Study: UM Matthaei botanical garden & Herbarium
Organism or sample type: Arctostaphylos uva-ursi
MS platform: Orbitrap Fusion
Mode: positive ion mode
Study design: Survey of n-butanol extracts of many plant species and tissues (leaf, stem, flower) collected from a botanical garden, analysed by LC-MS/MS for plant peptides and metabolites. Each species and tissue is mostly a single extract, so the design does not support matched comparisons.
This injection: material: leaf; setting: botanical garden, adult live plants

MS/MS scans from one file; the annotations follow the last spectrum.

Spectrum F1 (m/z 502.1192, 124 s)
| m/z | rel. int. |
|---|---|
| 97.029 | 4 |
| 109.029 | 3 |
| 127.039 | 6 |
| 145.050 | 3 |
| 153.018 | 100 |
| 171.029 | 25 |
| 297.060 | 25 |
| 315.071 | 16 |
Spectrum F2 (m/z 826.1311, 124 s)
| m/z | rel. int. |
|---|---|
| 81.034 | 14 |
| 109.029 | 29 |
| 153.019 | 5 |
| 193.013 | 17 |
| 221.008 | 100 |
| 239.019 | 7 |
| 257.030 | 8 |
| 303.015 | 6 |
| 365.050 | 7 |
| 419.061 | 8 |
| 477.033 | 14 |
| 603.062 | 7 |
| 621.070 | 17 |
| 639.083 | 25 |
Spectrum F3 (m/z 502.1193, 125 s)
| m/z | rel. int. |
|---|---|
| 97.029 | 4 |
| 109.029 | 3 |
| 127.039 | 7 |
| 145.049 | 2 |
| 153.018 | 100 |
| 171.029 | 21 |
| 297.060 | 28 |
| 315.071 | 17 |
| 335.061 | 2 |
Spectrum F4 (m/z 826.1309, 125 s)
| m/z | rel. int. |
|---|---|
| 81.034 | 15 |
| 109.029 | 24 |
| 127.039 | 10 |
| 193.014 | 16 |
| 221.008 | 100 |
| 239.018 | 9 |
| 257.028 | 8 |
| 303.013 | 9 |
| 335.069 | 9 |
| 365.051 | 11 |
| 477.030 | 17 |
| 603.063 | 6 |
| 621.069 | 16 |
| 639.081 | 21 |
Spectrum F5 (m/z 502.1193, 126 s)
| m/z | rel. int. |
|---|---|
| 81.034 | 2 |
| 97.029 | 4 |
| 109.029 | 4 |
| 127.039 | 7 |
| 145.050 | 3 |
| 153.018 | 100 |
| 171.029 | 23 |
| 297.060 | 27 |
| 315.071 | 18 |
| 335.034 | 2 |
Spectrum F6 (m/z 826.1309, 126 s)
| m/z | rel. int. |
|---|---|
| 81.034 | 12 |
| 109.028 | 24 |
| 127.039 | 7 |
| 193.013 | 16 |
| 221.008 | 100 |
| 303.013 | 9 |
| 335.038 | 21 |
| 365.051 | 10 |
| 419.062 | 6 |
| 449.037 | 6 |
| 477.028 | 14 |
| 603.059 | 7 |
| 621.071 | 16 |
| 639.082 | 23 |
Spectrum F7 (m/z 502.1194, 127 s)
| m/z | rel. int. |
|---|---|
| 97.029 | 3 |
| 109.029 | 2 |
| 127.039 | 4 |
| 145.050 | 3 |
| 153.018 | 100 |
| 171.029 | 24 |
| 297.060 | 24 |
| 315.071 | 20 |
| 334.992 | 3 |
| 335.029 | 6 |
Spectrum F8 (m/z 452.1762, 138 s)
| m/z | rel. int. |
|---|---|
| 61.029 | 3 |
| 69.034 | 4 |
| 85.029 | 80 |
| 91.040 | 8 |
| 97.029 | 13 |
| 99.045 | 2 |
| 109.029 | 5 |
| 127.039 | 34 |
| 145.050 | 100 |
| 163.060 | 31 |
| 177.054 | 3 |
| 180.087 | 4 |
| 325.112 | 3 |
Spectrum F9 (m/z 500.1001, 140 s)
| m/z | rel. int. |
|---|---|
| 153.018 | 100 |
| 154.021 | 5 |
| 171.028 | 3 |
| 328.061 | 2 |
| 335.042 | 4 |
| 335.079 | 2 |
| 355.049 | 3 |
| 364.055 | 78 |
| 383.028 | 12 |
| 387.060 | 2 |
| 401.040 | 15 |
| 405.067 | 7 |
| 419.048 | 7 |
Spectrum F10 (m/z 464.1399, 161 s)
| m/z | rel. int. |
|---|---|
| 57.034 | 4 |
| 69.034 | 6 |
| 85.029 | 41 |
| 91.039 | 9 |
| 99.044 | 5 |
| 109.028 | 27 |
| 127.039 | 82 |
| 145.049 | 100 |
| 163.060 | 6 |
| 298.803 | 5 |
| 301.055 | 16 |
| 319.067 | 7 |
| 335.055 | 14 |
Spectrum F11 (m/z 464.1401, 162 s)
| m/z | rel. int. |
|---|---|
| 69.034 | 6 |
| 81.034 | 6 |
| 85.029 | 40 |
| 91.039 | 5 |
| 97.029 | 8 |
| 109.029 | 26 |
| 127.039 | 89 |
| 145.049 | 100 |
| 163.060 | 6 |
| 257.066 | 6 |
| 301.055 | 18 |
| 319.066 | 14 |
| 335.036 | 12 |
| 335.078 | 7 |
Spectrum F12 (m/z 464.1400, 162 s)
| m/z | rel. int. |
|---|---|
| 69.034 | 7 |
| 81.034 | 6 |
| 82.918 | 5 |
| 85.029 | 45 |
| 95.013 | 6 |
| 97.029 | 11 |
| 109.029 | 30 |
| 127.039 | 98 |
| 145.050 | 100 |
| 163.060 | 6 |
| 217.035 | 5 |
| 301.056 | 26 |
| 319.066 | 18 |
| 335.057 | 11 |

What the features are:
F1 (502.1192): [M+NH4]+ of [3,4,5-trihydroxy-6-(3,4,5-trihydroxybenzoyl)oxyoxan-2-yl]methyl 3,4,5-trihydroxybenzoate (C20H20O14); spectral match. O=C(OCC1OC(OC(=O)c2cc(O)c(O)c(O)c2)C(O)C(O)C1O)c1cc(O)c(O)c(O)c1 A positional isomer or stereoisomer could give the same spectrum. (Phenylpropanoids and polyketides / Tannins).
Annotated peaks: 315.071: C13H15O9+; 297.060: C13H13O8+; 171.029: C7H7O5+; 153.018: C7H5O4+; 145.050: C6H9O4+; 109.029: C6H5O2+; 97.029: C5H5O2+
F2 (826.1311): C33H32NO24+; most likely C33H28O24 as [M+NH4]+. No structure assigned. Class: Tannins.
Annotated peaks: 639.083: C26H23O19+; 621.070: C26H21O18+; 603.062: C26H19O17+; 419.061: C19H15O11+; 365.050: C16H13O10+; 257.030: C10H9O8+; 239.019: C10H7O7+; 193.013: C9H5O5+; 153.019: C7H5O4+; 109.029: C6H5O2+; 81.034: C5H5O+
F3 (502.1193): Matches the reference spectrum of [3,4,5-trihydroxy-6-(3,4,5-trihydroxybenzoyl)oxyoxan-2-yl]methyl 3,4,5-trihydroxybenzoate. Formula C20H20O14, ion [M+NH4]+, structure O=C(OCC1OC(OC(=O)c2cc(O)c(O)c(O)c2)C(O)C(O)C1O)c1cc(O)c(O)c(O)c1. No standard was run, so an isomer is possible. (Phenylpropanoids and polyketides > Tannins).
Annotated peaks: 315.071: C13H15O9+; 297.060: C13H13O8+; 171.029: C7H7O5+; 153.018: C7H5O4+; 145.049: C6H9O4+; 109.029: C6H5O2+; 97.029: C5H5O2+
F4 (826.1309): C33H32NO24+; most likely C33H28O24 as [M+NH4]+. No structure assigned. Class: Tannins.
Annotated peaks: 639.081: C26H23O19+; 621.069: C18H23NO23+•; 603.063: C26H19O17+; 477.030: C20H13O14+; 365.051: C16H13O10+; 257.028: C10H9O8+; 239.018: C10H7O7+; 193.014: C9H5O5+; 109.029: C6H5O2+; 81.034: C5H5O+
F5 (502.1193): C20H20O14, seen as [M+NH4]+. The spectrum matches [3,4,5-trihydroxy-6-(3,4,5-trihydroxybenzoyl)oxyoxan-2-yl]methyl 3,4,5-trihydroxybenzoate, O=C(OCC1OC(OC(=O)c2cc(O)c(O)c(O)c2)C(O)C(O)C1O)c1cc(O)c(O)c(O)c1 (MSI level 2). Regioisomers cannot be ruled out by MS2. (Tannins).
Annotated peaks: 315.071: C13H15O9+; 297.060: C13H13O8+; 171.029: C7H7O5+; 153.018: C7H5O4+; 145.050: C6H9O4+; 109.029: C6H5O2+; 97.029: C5H5O2+; 81.034: C5H5O+
F6 (826.1309): Ion formula C33H32NO24+; adduct and structure open. Class: Tannins.
Annotated peaks: 639.082: C26H23O19+; 621.071: C26H21O18+; 477.028: C20H13O14+; 449.037: C19H13O13+; 419.062: C19H15O11+; 365.051: C16H13O10+; 193.013: C9H5O5+; 109.028: C6H5O2+; 81.034: C5H5O+
F7 (502.1194): C20H20O14, seen as [M+NH4]+. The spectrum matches [3,4,5-trihydroxy-6-(3,4,5-trihydroxybenzoyl)oxyoxan-2-yl]methyl 3,4,5-trihydroxybenzoate, O=C(OCC1OC(OC(=O)c2cc(O)c(O)c(O)c2)C(O)C(O)C1O)c1cc(O)c(O)c(O)c1 (MSI level 2). Regioisomers cannot be ruled out by MS2. Belongs to Phenylpropanoids and polyketides / Tannins.
Annotated peaks: 315.071: C13H15O9+; 297.060: C13H13O8+; 171.029: C7H7O5+; 153.018: C7H5O4+; 145.050: C6H9O4+; 97.029: C5H5O2+
F8 (452.1762): C18H30NO12+; most likely C18H26O12 as [M+NH4]+. No structure assigned. Class: Organooxygen compounds.
Annotated peaks: 163.060: C6H11O5+; 145.050: C6H9O4+; 109.029: C6H5O2+; 97.029: C5H5O2+; 91.040: C3H7O3+; 85.029: C4H5O2+
Structure candidates for C18H26O12 [M+NH4]+, most likely first: 7% OCC1OC(OCC2OC(Oc3ccc(O)cc3)C(O)C(O)C2O)C(O)C(O)C1O; 5% OCC1OC(OC2C(Oc3ccc(O)cc3)OC(CO)C(O)C2O)C(O)C(O)C1O; 88% other
F9 (500.1001): No confident match or formula.
F10 (464.1399): Ion formula C18H26NO13+; adduct and structure open.
Annotated peaks: 319.067: C12H15O10+; 301.055: C12H13O9+; 163.060: C6H11O5+; 145.049: C6H9O4+; 109.028: C6H5O2+; 99.044: C5H7O2+; 91.039: C3H7O3+; 85.029: C4H5O2+; 69.034: C4H5O+
F11 (464.1401): Ion formula C18H26NO13+; adduct and structure open.
Annotated peaks: 335.078: C16H15O8+; 319.066: C12H15O10+; 301.055: C12H13O9+; 257.066: C11H13O7+; 163.060: C6H11O5+; 145.049: C6H9O4+; 109.029: C6H5O2+; 97.029: C5H5O2+; 91.039: C3H7O3+; 85.029: C4H5O2+; 81.034: C5H5O+; 69.034: C4H5O+
F12 (464.1400): Ion formula C18H26NO13+; adduct and structure open.
Annotated peaks: 319.066: C12H15O10+; 301.056: C12H13O9+; 217.035: C8H9O7+; 163.060: C6H11O5+; 145.050: C6H9O4+; 109.029: C6H5O2+; 97.029: C5H5O2+; 95.013: C5H3O2+; 85.029: C4H5O2+; 81.034: C5H5O+; 69.034: C4H5O+
